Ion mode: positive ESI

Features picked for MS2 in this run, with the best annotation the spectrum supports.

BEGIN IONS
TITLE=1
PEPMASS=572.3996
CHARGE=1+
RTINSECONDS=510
103.0751 13 C5H11O2+
115.0751 3
117.0907 13 C6H13O2+
131.0699 100 C6H11O3+
175.1324 5 C9H19O3+
189.1116 6 C9H17O4+
233.1742 2
247.1530 2
447.3457 2
END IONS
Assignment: Ion C27H58NO11+, likely [M+NH4]+ of C27H54O11; structure open. Estimated probability 0.99.
Possible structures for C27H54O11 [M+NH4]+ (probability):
CC(O)COC(C)COC(C)COC(C)COC(C)COC(C)COC(C)COC(C)COC(C)C(=O)O (in silico) 0.21
CC(O)COC(C)COC(C)COC(C)C(=O)OC(C)COC(C)COC(C)COC(C)COC(C)CO 0.06
CC(O)COC(C)COC(C)COC(C)COC(C)COC(C)COC(C)COC(C)COCCC(=O)O 0.04
other 0.69

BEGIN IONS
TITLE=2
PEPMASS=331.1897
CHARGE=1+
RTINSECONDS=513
81.0698 8 C6H9+
93.0697 8 C7H9+
95.0853 9 C7H11+
107.0853 8 C8H11+
109.1009 7 C8H13+
113.0594 26 C6H9O2+
119.0852 7 C9H11+
203.1061 28 C13H15O2+
267.1731 10 C19H23O+
285.1834 12 C19H25O2+
295.1680 11 C20H23O2+
313.1415 14
313.1782 20 C20H25O3+
331.1885 100 precursor
END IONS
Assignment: Composition C20H27O4+; not identified further. Estimated probability 1.00.

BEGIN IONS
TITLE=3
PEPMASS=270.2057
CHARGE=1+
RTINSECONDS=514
81.0698 8 C6H9+
95.0852 10 C7H11+
107.0852 11 C8H11+
119.0852 8 C9H11+
133.1007 13
135.0800 9 C9H11O+
147.1164 9 C11H15+
153.0906 15 C9H13O2+
189.1632 100 C14H21+
199.1475 21 C15H19+
217.1582 67 C15H21O+
235.1686 92 C15H23O2+
252.1948 11 C15H26NO2+
253.1790 18 C15H25O3+
END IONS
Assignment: Ion C15H28NO3+, likely [M+NH4]+ of C15H24O3; structure open. Estimated probability 0.98.

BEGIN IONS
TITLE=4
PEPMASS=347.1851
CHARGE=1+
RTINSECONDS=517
93.0697 46 C7H9+
95.0854 25 C7H11+
105.0697 32 C8H9+
107.0853 42 C8H11+
119.0853 35 C9H11+
131.0853 34 C10H11+
139.0750 44 C8H11O2+
145.1009 35
153.0907 37 C9H13O2+
167.0703 23 C9H11O3+
283.1684 72 C19H23O2+
311.1633 70 C20H23O3+
329.1741 100 C20H25O4+
347.1833 58 precursor
END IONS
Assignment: Composition C20H27O5+; not identified further. Estimated probability 1.00.

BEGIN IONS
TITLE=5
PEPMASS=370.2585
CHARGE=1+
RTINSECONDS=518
95.0854 16 C7H11+
107.0853 16 C8H11+
109.1010 17 C8H13+
127.1115 16 C8H15O+
145.1009 18
165.0908 18 C10H13O2+
183.1013 16 C10H15O3+
187.1478 27 C14H19+
271.2049 29 C19H27O+
289.2152 36 C19H29O2+
299.1989 28 C20H27O2+
305.2101 20 C19H29O3+
317.2097 57 C20H29O3+
335.2205 100 C20H31O4+
END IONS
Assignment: Ion C20H36NO5+, likely [M+NH4]+ of C20H32O5; structure open. Estimated probability 0.98.

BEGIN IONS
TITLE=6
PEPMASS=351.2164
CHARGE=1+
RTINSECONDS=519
93.0697 26 C7H9+
95.0853 38 C7H11+
97.0646 29 C6H9O+
107.0853 40 C8H11+
113.0959 52 C7H13O+
119.0854 28 C9H11+
121.1009 27
155.1064 96 C9H15O2+
173.1322 100 C13H17+
241.1946 31 C18H25+
259.2049 35 C18H27O+
287.1994 56 C19H27O2+
315.1944 27 C20H27O3+
333.2070 58
END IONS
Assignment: Composition C20H31O5+; not identified further. Estimated probability 1.00.

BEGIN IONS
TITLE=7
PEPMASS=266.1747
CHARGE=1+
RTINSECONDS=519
119.0854 4 C9H11+
133.1009 4
147.1165 5 C11H15+
157.1010 10 C12H13+
161.0960 4 C11H13O+
173.0959 4 C12H13O+
175.1115 55 C12H15O+
175.1473 8 C13H19+
185.1321 12 C14H17+
189.1270 5 C13H17O+
203.1427 37 C14H19O+
231.1376 27 C15H19O2+
249.1480 100 C15H21O3+
266.1754 13 precursor
END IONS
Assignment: Ion C15H24NO3+, likely [M+NH4]+ of C15H20O3; structure open. Estimated probability 0.98.

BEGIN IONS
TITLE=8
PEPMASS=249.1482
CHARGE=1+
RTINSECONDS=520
107.0854 20 C8H11+
119.0853 24 C9H11+
133.1010 22
145.1009 28
147.1166 19 C11H15+
157.1011 21 C12H13+
171.1164 28 C13H15+
175.1115 35 C12H15O+
185.1321 55 C14H17+
189.0905 29 C12H13O2+
189.1270 100 C13H17O+
203.1427 39 C14H19O+
231.1376 67 C15H19O2+
249.1482 78 precursor
END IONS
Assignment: Composition C15H21O3+; not identified further. Estimated probability 1.00.
